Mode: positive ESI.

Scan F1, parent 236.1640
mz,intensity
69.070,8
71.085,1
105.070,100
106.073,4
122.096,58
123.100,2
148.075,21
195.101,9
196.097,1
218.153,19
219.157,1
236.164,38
C14H22NO2+; most likely C14H21NO2 as [M+H]+. No structure assigned. Confidence 0.99. It comes off at 4.7 min.
Ranked candidates for C14H21NO2 [M+H]+: 0.14 CCCC(O)CC(=O)NCCc1ccccc1 (in silico) | 0.04 CC(C)C(O)CC(=O)NCCc1ccccc1 (in silico) | 0.03 CC(C)CC(O)C(=O)NCCc1ccccc1 (in silico) | 0.79 something else

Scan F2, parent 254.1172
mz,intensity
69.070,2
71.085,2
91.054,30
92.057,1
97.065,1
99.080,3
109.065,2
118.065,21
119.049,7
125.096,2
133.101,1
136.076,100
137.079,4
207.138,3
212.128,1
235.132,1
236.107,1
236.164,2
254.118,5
Peaks explained: 136.076 C8H10NO+, 118.065 C8H8N+, 91.054 C7H7+. Best ion formula, uncertain: C16H16NO2+. Confidence 0.86. It comes off at 4.6 min.

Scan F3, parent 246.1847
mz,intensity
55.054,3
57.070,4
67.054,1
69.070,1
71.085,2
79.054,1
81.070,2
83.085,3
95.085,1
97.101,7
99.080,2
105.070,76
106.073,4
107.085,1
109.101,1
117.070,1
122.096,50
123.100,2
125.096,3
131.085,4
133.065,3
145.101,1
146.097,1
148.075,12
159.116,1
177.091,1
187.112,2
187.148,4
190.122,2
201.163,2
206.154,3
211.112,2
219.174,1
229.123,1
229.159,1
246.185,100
The ion is C16H24NO+. Confidence 1.00. It comes off at 4.8 min.

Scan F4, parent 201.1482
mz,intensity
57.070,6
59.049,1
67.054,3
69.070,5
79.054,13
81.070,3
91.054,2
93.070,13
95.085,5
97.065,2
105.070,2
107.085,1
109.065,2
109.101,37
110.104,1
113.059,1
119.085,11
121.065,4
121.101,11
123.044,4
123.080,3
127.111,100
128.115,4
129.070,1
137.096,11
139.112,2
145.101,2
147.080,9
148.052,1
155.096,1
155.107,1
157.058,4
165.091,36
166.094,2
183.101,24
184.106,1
Fragments: 127.111 C8H15O+, 109.101 C8H13+. C11H21O3+; most likely C11H20O3 as [M+H]+. No structure assigned. Confidence 0.91. It comes off at 4.7 min.

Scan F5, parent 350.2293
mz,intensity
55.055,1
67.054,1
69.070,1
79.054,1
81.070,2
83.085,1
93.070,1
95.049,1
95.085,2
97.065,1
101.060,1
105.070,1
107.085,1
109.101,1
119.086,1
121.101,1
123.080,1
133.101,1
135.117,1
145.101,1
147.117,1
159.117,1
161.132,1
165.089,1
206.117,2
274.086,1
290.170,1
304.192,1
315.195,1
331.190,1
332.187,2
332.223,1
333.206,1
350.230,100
The ion is C18H33NNaO4+. Another ion of the same compound would help confirm this. Confidence 0.94. It comes off at 4.5 min.

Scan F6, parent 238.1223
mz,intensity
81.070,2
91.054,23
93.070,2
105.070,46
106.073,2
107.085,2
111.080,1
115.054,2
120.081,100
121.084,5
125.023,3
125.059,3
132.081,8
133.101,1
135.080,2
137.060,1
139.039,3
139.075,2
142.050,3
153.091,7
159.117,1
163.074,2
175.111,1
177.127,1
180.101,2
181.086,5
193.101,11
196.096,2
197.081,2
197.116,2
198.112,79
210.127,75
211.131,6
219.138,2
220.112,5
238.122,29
The ion is C16H16NO+. Confidence 0.94. It comes off at 4.5 min.
Ranked candidates for C16H17NO2 [M+H-H2O]+: 0.24 2-hydroxy-2-phenyl-N-(2-phenylethyl)acetamide, O=C(NCCc1ccccc1)C(O)c1ccccc1 | 0.76 something else

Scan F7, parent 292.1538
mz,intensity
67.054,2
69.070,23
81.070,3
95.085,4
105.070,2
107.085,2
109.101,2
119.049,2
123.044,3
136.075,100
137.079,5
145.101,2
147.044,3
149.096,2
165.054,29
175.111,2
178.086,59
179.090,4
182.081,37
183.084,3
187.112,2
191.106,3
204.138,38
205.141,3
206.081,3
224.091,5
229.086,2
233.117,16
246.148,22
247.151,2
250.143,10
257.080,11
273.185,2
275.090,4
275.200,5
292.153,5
C16H22NO4+; most likely C16H21NO4 as [M+H]+. No structure assigned. Class: Carboxylic acids and derivatives. Confidence 0.93. It comes off at 4.6 min.
Ranked candidates for C16H21NO4 [M+H]+: 0.45 Tyrosine, N-acetyl-O-(3-methyl-2-butenyl)-, CC(=O)NC(Cc1ccc(OCC=C(C)C)cc1)C(=O)O | 0.05 CCCCC=CC(=O)NC(Cc1ccc(O)cc1)C(=O)O (in silico) | 0.50 something else

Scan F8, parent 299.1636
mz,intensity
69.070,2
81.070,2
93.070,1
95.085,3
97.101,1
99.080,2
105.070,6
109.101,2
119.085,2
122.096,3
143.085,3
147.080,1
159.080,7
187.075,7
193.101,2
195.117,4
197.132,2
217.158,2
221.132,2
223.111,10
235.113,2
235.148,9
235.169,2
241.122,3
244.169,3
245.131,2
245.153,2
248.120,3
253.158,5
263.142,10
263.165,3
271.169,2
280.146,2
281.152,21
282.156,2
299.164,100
The ion is C19H23O3+. Confidence 0.99. It comes off at 4.7 min.

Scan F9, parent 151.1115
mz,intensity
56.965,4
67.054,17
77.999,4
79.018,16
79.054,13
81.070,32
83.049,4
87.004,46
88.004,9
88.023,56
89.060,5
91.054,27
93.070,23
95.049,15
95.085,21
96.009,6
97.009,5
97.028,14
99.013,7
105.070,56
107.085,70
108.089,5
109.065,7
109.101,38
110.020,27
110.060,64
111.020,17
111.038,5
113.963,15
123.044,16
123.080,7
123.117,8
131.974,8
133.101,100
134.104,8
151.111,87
The ion is C10H15O+. Confidence 1.00. It comes off at 4.6 min.

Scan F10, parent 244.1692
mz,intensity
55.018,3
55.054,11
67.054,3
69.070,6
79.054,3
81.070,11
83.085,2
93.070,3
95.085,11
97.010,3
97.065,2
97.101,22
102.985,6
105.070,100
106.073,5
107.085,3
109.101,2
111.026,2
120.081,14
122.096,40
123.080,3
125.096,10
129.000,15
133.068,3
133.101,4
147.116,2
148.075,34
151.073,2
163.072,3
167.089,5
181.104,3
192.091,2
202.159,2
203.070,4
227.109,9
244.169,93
Main product ions: 122.096 C8H12N+, 105.070 C8H9+. The ion is C16H22NO+. Confidence 1.00. It comes off at 4.4 min.

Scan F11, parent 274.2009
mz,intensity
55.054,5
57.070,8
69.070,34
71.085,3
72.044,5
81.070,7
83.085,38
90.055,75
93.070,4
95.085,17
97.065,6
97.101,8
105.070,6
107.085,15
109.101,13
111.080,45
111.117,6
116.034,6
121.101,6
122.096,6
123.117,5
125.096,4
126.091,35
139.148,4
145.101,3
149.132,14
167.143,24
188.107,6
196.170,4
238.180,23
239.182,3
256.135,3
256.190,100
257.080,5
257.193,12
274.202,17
Level 3: related to the [M+H]+ ion of 3-hydroxyundecanoyl glycine, CCCCCCCCC(O)CC(=O)NCC(=O)O, with +CH2 (+14.0157 Da). Likely C14H27NO4, observed as [M+H]+. The scaffold is a hypothesis. It comes off at 4.5 min.

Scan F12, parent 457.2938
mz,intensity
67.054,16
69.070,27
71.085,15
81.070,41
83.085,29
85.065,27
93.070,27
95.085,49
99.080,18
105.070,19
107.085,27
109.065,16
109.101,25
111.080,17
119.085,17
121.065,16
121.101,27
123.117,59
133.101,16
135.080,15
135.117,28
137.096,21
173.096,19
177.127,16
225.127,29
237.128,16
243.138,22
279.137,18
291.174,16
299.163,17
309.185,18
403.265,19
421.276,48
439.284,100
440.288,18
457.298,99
Not annotated. It comes off at 4.5 min.

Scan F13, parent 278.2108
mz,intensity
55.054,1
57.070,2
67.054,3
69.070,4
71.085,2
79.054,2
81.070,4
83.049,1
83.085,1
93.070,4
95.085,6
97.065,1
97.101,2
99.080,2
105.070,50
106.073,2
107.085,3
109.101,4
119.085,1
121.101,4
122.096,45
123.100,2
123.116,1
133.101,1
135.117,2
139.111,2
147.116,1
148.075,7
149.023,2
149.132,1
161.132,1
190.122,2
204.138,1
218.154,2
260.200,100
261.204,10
Fragments: 260.200 C17H26NO+, 122.096 C8H12N+, 105.070 C8H9+. C17H28NO2+; most likely C17H27NO2 as [M+H]+. No structure assigned. Class: Fatty Acyls. Confidence 0.95. It comes off at 4.7 min.

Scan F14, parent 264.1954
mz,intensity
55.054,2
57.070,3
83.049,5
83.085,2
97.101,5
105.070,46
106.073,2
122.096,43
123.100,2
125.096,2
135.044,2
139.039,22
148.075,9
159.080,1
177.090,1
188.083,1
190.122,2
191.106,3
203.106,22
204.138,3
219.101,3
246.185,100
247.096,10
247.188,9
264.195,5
Peaks explained: 246.185 C16H24NO+, 148.075 C9H10NO+, 122.096 C8H12N+, 105.070 C8H9+. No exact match. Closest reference: 3-hydroxynonanoyl phenethylamine, CCCCCCC(O)CC(=O)NCCc1ccccc1 ([M+H]+ 278.2115), shifted by -14.0157 (-CH2). So [M+H]+ of C16H25NO2. Suggests one CH2 fewer (demethylated form or lower homolog). The scaffold is a hypothesis. It comes off at 4.3 min.

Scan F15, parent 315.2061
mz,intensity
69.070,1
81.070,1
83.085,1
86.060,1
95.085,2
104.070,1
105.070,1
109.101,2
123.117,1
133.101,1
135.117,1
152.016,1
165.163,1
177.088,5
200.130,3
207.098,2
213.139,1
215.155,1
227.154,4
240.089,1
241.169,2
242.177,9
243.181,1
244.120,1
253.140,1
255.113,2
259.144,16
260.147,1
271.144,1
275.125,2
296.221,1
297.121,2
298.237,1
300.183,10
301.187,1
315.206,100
Fragment formulas: 259.144 C15H19N2O2+, 227.154 C15H19N2+. The ion is C19H27N2O2+. Confidence 0.99. It comes off at 4.5 min.

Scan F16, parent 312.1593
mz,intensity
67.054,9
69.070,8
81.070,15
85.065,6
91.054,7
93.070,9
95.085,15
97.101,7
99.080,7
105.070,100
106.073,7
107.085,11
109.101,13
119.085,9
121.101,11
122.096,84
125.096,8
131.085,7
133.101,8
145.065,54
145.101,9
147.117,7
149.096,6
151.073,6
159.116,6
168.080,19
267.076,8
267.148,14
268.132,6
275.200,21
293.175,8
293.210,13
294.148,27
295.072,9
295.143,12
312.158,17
Best ion formula, uncertain: C19H22NO3+. Confidence 0.63. It comes off at 4.3 min.

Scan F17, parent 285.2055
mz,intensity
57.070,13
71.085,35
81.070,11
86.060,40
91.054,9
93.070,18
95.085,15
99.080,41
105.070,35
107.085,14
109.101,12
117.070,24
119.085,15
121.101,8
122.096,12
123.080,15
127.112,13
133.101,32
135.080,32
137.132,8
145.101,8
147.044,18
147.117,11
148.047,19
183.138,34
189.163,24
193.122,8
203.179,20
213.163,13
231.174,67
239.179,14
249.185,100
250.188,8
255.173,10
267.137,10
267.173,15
C16H29O4+; most likely C16H28O4 as [M+H]+. No structure assigned. Confidence 0.91. It comes off at 4.7 min.
Ranked candidates for C16H28O4 [M+H]+: 0.07 CCCCCC(=O)CCC1C(O)CC(O)C1CCC=O (in silico) | 0.07 CCCCCC(=O)CCC1CCC(O)C1CCC(=O)O (in silico) | 0.86 something else

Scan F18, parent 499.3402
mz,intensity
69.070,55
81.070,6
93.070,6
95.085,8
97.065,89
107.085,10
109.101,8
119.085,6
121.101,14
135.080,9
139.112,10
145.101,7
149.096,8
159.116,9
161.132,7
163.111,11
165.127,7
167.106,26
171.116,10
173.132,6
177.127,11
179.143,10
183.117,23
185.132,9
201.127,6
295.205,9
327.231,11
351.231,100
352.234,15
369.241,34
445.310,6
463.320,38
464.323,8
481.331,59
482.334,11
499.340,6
The ion is C31H47O5+. Confidence 1.00. It comes off at 4.5 min.

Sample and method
Organism: Alternaria
Mass spectrometer: Q Exactive
Study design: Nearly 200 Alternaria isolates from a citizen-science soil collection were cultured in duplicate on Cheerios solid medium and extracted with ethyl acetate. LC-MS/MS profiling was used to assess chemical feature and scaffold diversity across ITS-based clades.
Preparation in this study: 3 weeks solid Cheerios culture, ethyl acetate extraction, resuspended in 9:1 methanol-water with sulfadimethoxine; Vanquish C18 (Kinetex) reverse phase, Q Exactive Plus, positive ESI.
Extract: ethyl acetate
Material: fungal culture extract
Method: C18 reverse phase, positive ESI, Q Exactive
Time: 3 weeks
Study: Chemical and Genetic Fungal Diversity
